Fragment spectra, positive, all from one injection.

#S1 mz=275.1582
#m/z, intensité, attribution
132.1008, 100, C6H14NO2+
144.0643, 61, C6H10NO3+
275.1579, 41, precursor
258.1312, 36, C12H20NO5+ (loss of NH3)
212.1261, 20, C11H18NO3+ (loss of CH5NO2)
198.1106, 18, C10H16NO3+ (loss of C2H7NO2)
170.1159, 10, C9H16NO2+
257.1266, 10, 
162.0745, 6, C6H12NO4+
257.1475, 6, C12H21N2O4+ (loss of H2O)
243.1104, 5, 
257.0912, 4, 
257.0541, 3, 
215.1158, 3, 
239.1155, 3, 
211.1426, 2, 
229.0835, 2, 
229.1198, 2, 
201.0890, 2, 
229.1316, 2, 
247.1419, 2, 
215.0796, 2, 
Identity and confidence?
Likely formula C12H22N2O5 ([M+H]+, ion C12H23N2O5+). RT 2.7 min.

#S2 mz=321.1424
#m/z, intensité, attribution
321.1421, 100, precursor
289.1158, 28, C15H17N2O4+ (loss of CH4O)
303.1319, 25, C16H19N2O4+ (loss of H2O)
271.1054, 16, C15H15N2O3+ (loss of CH6O2)
261.1215, 8, C14H17N2O3+ (loss of C2H4O2)
277.1525, 6, C15H21N2O3+ (loss of CO2)
275.1380, 5, 
243.1108, 4, C14H15N2O2+ (loss of C2H6O3)
303.0955, 4, 
229.0951, 4, C13H13N2O2+ (loss of C3H8O3)
245.1261, 4, C14H17N2O2+ (loss of C2H4O3)
304.1142, 3, 
215.1044, 3, C14H15O2+
201.1003, 3, C12H13N2O+
275.1023, 3, 
259.1413, 2, C15H19N2O2+ (loss of CH2O3)
257.1133, 2, 
219.1107, 2, C12H15N2O2+
280.1149, 2, C14H18NO5+ (loss of C2H3N)
178.1088, 2, 
187.1098, 2, C13H15O+
303.1701, 2, 
276.1204, 2, C15H18NO4+ (loss of CH3NO)
289.0817, 2, 
231.1104, 2, C13H15N2O2+ (loss of C3H6O3)
229.1202, 2, C15H17O2+ (loss of CH4N2O3)
247.1063, 2, C13H15N2O3+ (loss of C3H6O2)
257.0911, 2, 
Annotation?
Ion formula C16H21N2O5+; adduct and structure open. RT 2.7 min.

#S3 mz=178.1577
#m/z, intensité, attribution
178.1574, 100, precursor
133.1000, 18, C10H13+ (loss of C2H7N)
162.1263, 16, C11H16N+ (loss of CH4)
176.1418, 9, 
120.0798, 3, C8H10N+ (loss of C4H10)
136.1109, 2, C9H14N+ (loss of C3H6)
134.0953, 2, C9H12N+ (loss of C3H8)
137.0777, 1, 
160.0746, 1, 
160.1105, 1, 
136.0745, 1, 
148.1110, 1, 
150.0900, 1, 
Identity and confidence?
Likely formula C12H19N ([M+H]+, ion C12H20N+). Class: Benzene and substituted derivatives. RT 2.7 min.
Chance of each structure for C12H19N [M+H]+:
  2,6-Diisopropylaniline, CC(C)c1cccc(C(C)C)c1N 0.31
  none of these 0.69

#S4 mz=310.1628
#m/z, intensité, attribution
310.1620, 100, precursor
250.1415, 14, C14H20NO3+ (loss of C2H4O2)
252.1208, 11, C13H18NO4+ (loss of C3H6O)
192.1001, 9, C11H14NO2+
165.0896, 7, C10H13O2+
208.1315, 6, C12H18NO2+
149.0948, 5, C10H13O+
191.1048, 4, C12H15O2+
292.1143, 4, 
160.0742, 3, C10H10NO+
132.0797, 3, C9H10N+
190.1208, 3, C12H16NO+
292.1501, 3, 
218.1154, 2, C13H16NO2+ (loss of C3H8O3)
232.1308, 2, C14H18NO2+ (loss of C2H6O3)
268.1519, 2, C14H22NO4+ (loss of C2H2O)
220.0944, 2, C12H14NO3+ (loss of C4H10O2)
278.0998, 2, 
176.1056, 2, C11H14NO+
223.1308, 2, C13H19O3+ (loss of C3H5NO2)
264.1207, 2, C14H18NO4+ (loss of C2H6O)
172.1108, 2, C12H14N+
178.0847, 2, C10H12NO2+
292.0817, 2, 
236.1263, 2, C13H18NO3+ (loss of C3H6O2)
200.0902, 1, C9H14NO4+
200.1052, 1, C13H14NO+
133.0635, 1, C9H9O+
Annotation?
Ion formula C16H24NO5+; adduct and structure open. RT 2.7 min.

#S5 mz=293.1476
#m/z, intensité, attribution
293.1468, 100, precursor
261.1209, 33, C14H17N2O3+ (loss of CH4O)
275.1367, 29, C15H19N2O3+ (loss of H2O)
233.1262, 13, C13H17N2O2+ (loss of C2H4O2)
275.1011, 5, 
188.0927, 4, C11H12N2O+•
248.1258, 4, C14H18NO3+ (loss of CH3NO)
247.1423, 4, C14H19N2O2+ (loss of CH2O2)
154.0486, 3, C7H8NO3+
201.1004, 3, C12H13N2O+ (loss of C3H8O3)
229.1314, 3, C14H17N2O+ (loss of CH2O2 + H2O)
234.1105, 3, C13H16NO3+ (loss of C2H5NO)
261.0862, 3, 
205.0952, 3, C11H13N2O2+ (loss of C4H8O2)
243.1101, 3, C14H15N2O2+ (loss of CH6O2)
276.1205, 2, C15H18NO4+ (loss of NH3)
249.1574, 2, C14H21N2O2+ (loss of CO2)
217.1313, 2, C13H17N2O+ (loss of C2H4O3)
247.1059, 2, C13H15N2O3+ (loss of C2H6O)
162.0898, 2, C10H12NO+
229.0944, 2, C13H13N2O2+ (loss of C2H8O2)
233.0897, 2, C12H13N2O3+ (loss of C3H8O)
136.0746, 2, C8H10NO+
215.1161, 2, C13H15N2O+ (loss of C2H6O3)
232.1316, 2, C14H18NO2+ (loss of CH3NO2)
136.0382, 2, C7H6NO2+
204.1364, 1, C13H18NO+ (loss of C2H3NO3)
230.1149, 1, C14H16NO2+ (loss of CH5NO2)
What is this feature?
Ion formula C15H21N2O4+; adduct and structure open. RT 2.7 min.

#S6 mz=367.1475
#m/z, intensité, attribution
367.1474, 100, precursor
349.1363, 45, C17H21N2O6+ (loss of H2O)
335.1218, 33, C16H19N2O6+ (loss of CH4O)
303.1203, 14, 
317.1128, 13, 
350.1193, 13, C17H20NO7+ (loss of NH3)
307.1288, 12, 
349.1751, 12, 
215.1046, 11, C14H15O2+
331.1151, 11, 
285.1088, 10, 
182.0794, 10, C9H12NO3+
164.0690, 9, C9H10NO2+
349.0995, 9, 
289.1190, 9, 
321.0911, 9, 
201.0891, 8, C13H13O2+
243.0989, 8, C15H15O3+
229.0838, 8, C14H13O3+
275.1237, 8, 
321.1302, 8, 
293.1128, 8, 
303.0811, 8, 
335.1555, 8, 
326.1198, 7, C15H20NO7+ (loss of C2H3N)
257.1143, 7, C16H17O3+
304.1152, 7, C16H18NO5+ (loss of CH5NO2)
332.1093, 7, C17H18NO6+ (loss of H2O + NH3)
Annotation?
Ion formula probably C17H23N2O7+. RT 2.8 min.

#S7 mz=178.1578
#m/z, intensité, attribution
178.1573, 100, precursor
133.1000, 17, C10H13+ (loss of C2H7N)
162.1262, 16, C11H16N+ (loss of CH4)
176.1418, 9, 
120.0798, 3, C8H10N+ (loss of C4H10)
136.1109, 2, C9H14N+ (loss of C3H6)
160.0743, 2, 
134.0952, 1, C9H12N+ (loss of C3H8)
137.0779, 1, 
148.1109, 1, C10H14N+ (loss of C2H6)
132.0797, 1, 
150.0898, 1, 
136.0746, 1, 
160.1104, 1, 
146.0952, 1, 
Identity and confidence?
Likely formula C12H19N ([M+H]+, ion C12H20N+). Class: Benzene and substituted derivatives. RT 2.8 min.
Chance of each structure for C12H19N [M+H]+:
  2,6-Diisopropylaniline, CC(C)c1cccc(C(C)C)c1N 0.31
  none of these 0.69

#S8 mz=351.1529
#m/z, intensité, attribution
351.1527, 100, precursor
319.1263, 26, C16H19N2O5+ (loss of CH4O)
333.1434, 22, 
120.0798, 13, C8H10N+
291.1328, 7, 
287.1230, 6, 
334.1249, 6, C17H20NO6+ (loss of NH3)
333.1063, 6, 
273.1225, 5, 
310.1264, 5, C15H20NO6+ (loss of C2H3N)
277.1174, 4, 
319.0902, 4, 
269.1138, 4, 
274.1048, 4, C15H16NO4+ (loss of C2H7NO2)
301.1161, 3, C16H17N2O4+ (loss of CH6O2)
305.1510, 3, 
287.0890, 3, C16H15O5+ (loss of CH8N2O)
246.1099, 3, C14H16NO3+
213.0895, 3, C14H13O2+
333.1770, 3, 
315.1201, 3, 
259.1290, 3, 
305.1121, 3, 
185.0944, 3, C13H13O+
305.0982, 3, 
189.0890, 3, C12H13O2+
217.0838, 3, C13H13O3+
259.1072, 3, 
Annotation?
Ion formula C17H23N2O6+; adduct and structure open. RT 2.8 min.

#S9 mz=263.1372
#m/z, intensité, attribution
263.1363, 100, precursor
231.1107, 15, C13H15N2O2+ (loss of CH4O)
203.1156, 10, C12H15N2O+ (loss of C2H4O2)
120.0798, 8, C8H10N+
245.1260, 8, C14H17N2O2+ (loss of H2O)
203.0793, 4, C11H11N2O2+ (loss of C3H8O)
189.1000, 4, C11H13N2O+ (loss of C3H6O2)
217.1312, 4, C13H17N2O+ (loss of CH2O2)
245.0902, 4, 
203.1042, 3, C13H15O2+ (loss of CH4N2O)
218.1160, 3, C13H16NO2+ (loss of CH3NO)
175.0852, 3, C10H11N2O+ (loss of C4H8O2)
217.0831, 3, C13H13O3+ (loss of CH6N2)
219.1468, 3, C13H19N2O+ (loss of CO2)
189.0890, 2, C12H13O2+ (loss of C2H6N2O)
203.0681, 2, C12H11O3+ (loss of C2H8N2)
245.1138, 2, 
217.0948, 2, C12H13N2O2+ (loss of C2H6O)
231.0740, 2, 
148.0387, 2, C8H6NO2+
217.1200, 2, 
245.0530, 2, 
157.0743, 2, C10H9N2+
148.0314, 2, 
175.1098, 2, C12H15O+ (loss of C2H4N2O2)
245.0777, 2, 
178.1080, 2, C10H14N2O+•
159.0787, 2, C11H11O+
Annotation?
Ion formula C14H19N2O3+; adduct and structure open. RT 2.8 min.

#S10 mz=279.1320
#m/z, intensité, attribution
279.1314, 100, precursor
261.1212, 48, C14H17N2O3+ (loss of H2O)
149.0220, 44, C8H5O3+
247.1421, 16, 
163.0853, 12, C9H11N2O+
247.1051, 7, C13H15N2O3+ (loss of CH4O)
233.1266, 7, C13H17N2O2+ (loss of CH2O2)
261.1562, 6, 
219.1109, 5, C12H15N2O2+ (loss of C2H4O2)
219.1472, 4, 
251.1371, 4, C13H19N2O3+ (loss of CO)
262.1049, 4, C14H16NO4+ (loss of NH3)
234.1104, 4, C13H16NO3+ (loss of CH3NO)
243.1109, 3, C14H15N2O2+ (loss of 2 H2O)
216.1001, 3, C13H14NO2+ (loss of CH5NO2)
205.0953, 3, C11H13N2O2+ (loss of C3H6O2)
175.0852, 2, C10H11N2O+
219.0995, 2, C13H15O3+ (loss of CH4N2O)
177.1009, 2, C10H13N2O+
124.0746, 2, C7H10NO+
229.1318, 2, 
173.0947, 2, C12H13O+
233.0904, 2, C12H13N2O3+ (loss of C2H6O)
191.1163, 2, C11H15N2O+ (loss of C3H4O3)
145.0999, 2, C11H13+
174.0896, 2, C11H12NO+
233.1149, 2, 
190.1206, 2, 
What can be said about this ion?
Ion formula C14H19N2O4+; adduct and structure open. RT 2.8 min.

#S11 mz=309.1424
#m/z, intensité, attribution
309.1425, 100, precursor
291.1321, 32, C15H19N2O4+ (loss of H2O)
120.0798, 23, C8H10N+
277.1161, 23, C14H17N2O4+ (loss of CH4O)
267.1316, 21, C13H19N2O4+ (loss of C2H2O)
235.0579, 11, C12H11O5+ (loss of C3H10N2)
162.0746, 11, C6H12NO4+
292.1154, 11, C15H18NO5+ (loss of NH3)
249.1214, 11, C13H17N2O3+ (loss of C2H4O2)
263.1376, 10, C14H19N2O3+ (loss of CH2O2)
277.0666, 10, 
291.1678, 7, 
291.0979, 6, 
144.0643, 6, C6H10NO3+
246.1105, 6, C14H16NO3+ (loss of CH5NO2)
264.1205, 5, C14H18NO4+ (loss of CH3NO)
231.1109, 5, C13H15N2O2+ (loss of C2H6O3)
232.0948, 5, C13H14NO3+ (loss of C2H7NO2)
203.1046, 5, C13H15O2+
189.0893, 5, C12H13O2+
250.1050, 4, C13H16NO4+ (loss of C2H5NO)
193.0479, 4, C10H9O4+
277.1516, 4, 
245.1259, 4, C14H17N2O2+ (loss of CH2O2 + H2O)
217.0952, 4, C12H13N2O2+ (loss of C3H8O3)
175.0737, 4, C11H11O2+
217.0837, 4, C13H13O3+ (loss of C2H8N2O2)
163.0740, 4, C10H11O2+
What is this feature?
Likely formula C15H20N2O5 ([M+H]+, ion C15H21N2O5+). RT 2.8 min.
Chance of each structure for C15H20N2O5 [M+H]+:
  NC(Cc1ccccc1)C(=O)NC(CCCC(=O)O)C(=O)O (in silico) 0.08
  CC(=O)OC(C)C(NC(=O)C(N)Cc1ccccc1)C(=O)O (in silico) 0.03
  none of these 0.89

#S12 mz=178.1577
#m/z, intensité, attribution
178.1573, 100, precursor
133.1000, 19, C10H13+ (loss of C2H7N)
162.1262, 16, C11H16N+ (loss of CH4)
176.1418, 9, 
120.0798, 3, C8H10N+ (loss of C4H10)
136.1109, 2, C9H14N+ (loss of C3H6)
134.0952, 2, C9H12N+ (loss of C3H8)
137.0777, 1, 
160.0935, 1, 
148.1107, 1, C10H14N+ (loss of C2H6)
136.0744, 1, 
160.0745, 1, 
160.1102, 1, 
132.0796, 1, 
147.1027, 1, 
125.0529, 1, 
Identity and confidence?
Likely formula C12H19N ([M+H]+, ion C12H20N+). Class: Benzene and substituted derivatives. RT 2.9 min.
Chance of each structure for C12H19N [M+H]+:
  2,6-Diisopropylaniline, CC(C)c1cccc(C(C)C)c1N 0.31
  none of these 0.69

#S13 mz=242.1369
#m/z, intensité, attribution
182.1160, 100, C10H16NO2+ (loss of C2H4O2)
122.0954, 89, C8H12N+
242.1366, 60, precursor
150.0901, 15, C9H12NO+ (loss of C3H8O3)
224.0898, 8, 
168.1005, 7, C9H14NO2+ (loss of C3H6O2)
164.0692, 5, C9H10NO2+ (loss of C3H10O2)
210.1107, 4, 
150.0537, 3, 
152.0693, 3, 
182.0803, 2, 
126.0539, 2, 
Annotation?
Ion formula C12H20NO4+; adduct and structure open. RT 3.0 min.

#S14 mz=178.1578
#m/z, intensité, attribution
178.1574, 100, precursor
133.1000, 18, C10H13+ (loss of C2H7N)
162.1263, 16, C11H16N+ (loss of CH4)
176.1418, 10, 
160.0743, 3, 
120.0798, 3, C8H10N+ (loss of C4H10)
136.1109, 2, C9H14N+ (loss of C3H6)
134.0952, 2, C9H12N+ (loss of C3H8)
137.0778, 1, 
148.1108, 1, C10H14N+ (loss of C2H6)
136.0744, 1, 
160.1107, 1, 
132.0798, 1, 
132.0432, 1, 
150.0900, 1, 
Which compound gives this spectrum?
Likely formula C12H19N ([M+H]+, ion C12H20N+). RT 3.0 min.
Chance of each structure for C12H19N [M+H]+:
  2,6-Diisopropylaniline, CC(C)c1cccc(C(C)C)c1N 0.31
  none of these 0.69

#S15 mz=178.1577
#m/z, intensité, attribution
178.1573, 100, precursor
133.1000, 18, C10H13+ (loss of C2H7N)
162.1262, 17, C11H16N+ (loss of CH4)
176.1418, 9, 
136.0744, 3, 
120.0798, 3, C8H10N+ (loss of C4H10)
136.1109, 2, C9H14N+ (loss of C3H6)
123.0668, 2, 
134.0952, 2, C9H12N+ (loss of C3H8)
163.0977, 2, 
162.0900, 1, 
148.0741, 1, 
150.0898, 1, 
137.0773, 1, 
148.1107, 1, C10H14N+ (loss of C2H6)
149.0818, 1, 
148.0344, 1, 
160.0746, 1, 
160.1105, 1, 
132.0794, 1, 
146.0951, 1, 
What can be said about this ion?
Likely formula C12H19N ([M+H]+, ion C12H20N+). Class: Benzene and substituted derivatives. RT 3.1 min.
Chance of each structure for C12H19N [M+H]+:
  2,6-Diisopropylaniline, CC(C)c1cccc(C(C)C)c1N 0.15
  none of these 0.85

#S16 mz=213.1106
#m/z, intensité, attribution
177.0894, 100, C11H13O2+ (loss of 2 H2O)
149.0947, 56, C10H13O+ (loss of CH2O2 + H2O)
195.0997, 49, C11H15O3+ (loss of H2O)
135.0793, 46, C9H11O+ (loss of C2H6O3)
131.0844, 38, C10H11+ (loss of CH6O4)
213.1102, 15, precursor
159.0790, 15, C11H11O+ (loss of 3 H2O)
153.0532, 9, C8H9O3+ (loss of C3H8O)
167.1051, 9, C10H15O2+ (loss of CH2O2)
121.1002, 7, C9H13+ (loss of C2H4O4)
153.0896, 7, C9H13O2+ (loss of C2H4O2)
121.0638, 4, 
151.0740, 3, 
133.1001, 3, 
137.0585, 3, 
123.0794, 2, 
123.0428, 2, 
125.0587, 2, 
125.0950, 2, 
141.0687, 2, 
What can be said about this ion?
Ion formula C11H17O4+; adduct and structure open. RT 3.1 min.

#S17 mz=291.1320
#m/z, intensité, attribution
291.1317, 100, precursor
245.1264, 48, C14H17N2O2+ (loss of CH2O2)
273.1213, 23, C15H17N2O3+ (loss of H2O)
259.1057, 13, C14H15N2O3+ (loss of CH4O)
215.1159, 12, C13H15N2O+ (loss of C2H4O3)
274.1050, 12, C15H16NO4+ (loss of NH3)
124.0747, 10, C7H10NO+
217.0949, 8, C12H13N2O2+ (loss of C3H6O2)
231.1111, 8, C13H15N2O2+ (loss of C2H4O2)
246.1102, 8, C14H16NO3+ (loss of CH3NO)
228.1003, 4, C14H14NO2+ (loss of CH5NO2)
259.1410, 4, 
200.1051, 4, C13H14NO+ (loss of C2H5NO3)
230.1156, 4, C14H16NO2+ (loss of CH3NO2)
247.1422, 4, C14H19N2O2+ (loss of CO2)
162.0901, 3, C10H12NO+
202.1206, 3, C13H16NO+ (loss of C2H3NO3)
133.1001, 3, C10H13+
185.0945, 3, C13H13O+
231.0992, 3, C14H15O3+ (loss of CH4N2O)
161.0583, 3, C10H9O2+
213.0891, 2, C14H13O2+ (loss of CH6N2O2)
203.1048, 2, C13H15O2+ (loss of C2H4N2O2)
136.0746, 2, C8H10NO+
212.1049, 2, C14H14NO+ (loss of CH5NO3)
157.0996, 2, C12H13+
122.0592, 2, C7H8NO+
199.1102, 2, C14H15O+ (loss of CH4N2O3)
What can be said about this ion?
Ion formula C15H19N2O4+; adduct and structure open. RT 3.2 min.

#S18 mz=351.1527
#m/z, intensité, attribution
351.1527, 100, precursor
319.1265, 38, C16H19N2O5+ (loss of CH4O)
333.1418, 21, C17H21N2O5+ (loss of H2O)
291.1322, 10, C15H19N2O4+ (loss of C2H4O2)
180.1003, 9, C10H14NO2+
287.1235, 9, 
334.1257, 9, C17H20NO6+ (loss of NH3)
305.1479, 8, C16H21N2O4+ (loss of CH2O2)
310.1255, 8, C15H20NO6+ (loss of C2H3N)
315.1173, 7, 
164.0691, 7, C9H10NO2+
227.1044, 7, C15H15O2+
301.1175, 7, 
245.1143, 7, C15H17O3+
231.0999, 7, C14H15O3+
333.1063, 6, 
273.1237, 6, 
217.0838, 6, C13H13O3+
151.0741, 6, C9H11O2+
269.1147, 6, 
201.0893, 6, C13H13O2+
274.1039, 5, 
287.0882, 5, C16H15O5+ (loss of CH8N2O)
199.1097, 5, C14H15O+
120.0798, 5, C8H10N+
173.0946, 5, C12H13O+
241.1198, 5, C16H17O2+
333.1817, 5, 
What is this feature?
Ion formula probably C17H23N2O6+. RT 3.2 min.

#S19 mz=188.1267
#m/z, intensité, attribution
153.0896, 100, C9H13O2+ (loss of H2O + NH3)
135.0792, 60, C9H11O+ (loss of 2 H2O + NH3)
171.1000, 32, C9H15O3+ (loss of NH3)
128.0775, 7, 
125.0950, 2, 
What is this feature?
Likely formula C9H14O3 ([M+NH4]+, ion C9H18NO3+). Class: Lactones. RT 3.2 min.
Chance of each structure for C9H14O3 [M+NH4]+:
  5-(4-oxopentyl)oxolan-2-one, CC(=O)CCCC1CCC(=O)O1 0.22
  6-(3-oxobutyl)oxan-2-one, CC(=O)CCC1CCCC(=O)O1 0.04
  none of these 0.74

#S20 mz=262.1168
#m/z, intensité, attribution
262.1162, 100, precursor
217.0952, 43, C12H13N2O2+ (loss of CH3NO)
220.0696, 24, C10H10N3O3+ (loss of C3H6)
202.0593, 18, C10H8N3O2+ (loss of C3H8O)
234.1216, 17, C12H16N3O2+ (loss of CO)
149.0332, 12, C7H5N2O2+
199.0848, 5, C12H11N2O+ (loss of CH5NO2)
174.0647, 5, C9H8N3O+ (loss of C4H8O2)
216.1113, 4, C12H14N3O+ (loss of CH2O2)
173.1058, 4, C11H13N2+ (loss of C2H3NO3)
148.0493, 2, C7H6N3O+
147.0540, 1, C8H7N2O+
167.0688, 1, 
244.1060, 1, C13H14N3O2+ (loss of H2O)
Which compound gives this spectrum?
Imazapyr, C13H15N3O3, [M+H]+, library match (level 2). SMILES CC(C)C1(C)N=C(c2ncccc2C(=O)O)NC1=O Stereochemistry is not determined. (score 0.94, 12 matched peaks). RT 3.2 min.

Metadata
Acquired on: Orbitrap Fusion
Preparation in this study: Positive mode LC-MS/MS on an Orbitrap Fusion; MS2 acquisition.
Method: positive mode, MS2, Orbitrap Fusion
Data set: DOM Interlab-LCMS 2021 - lab20
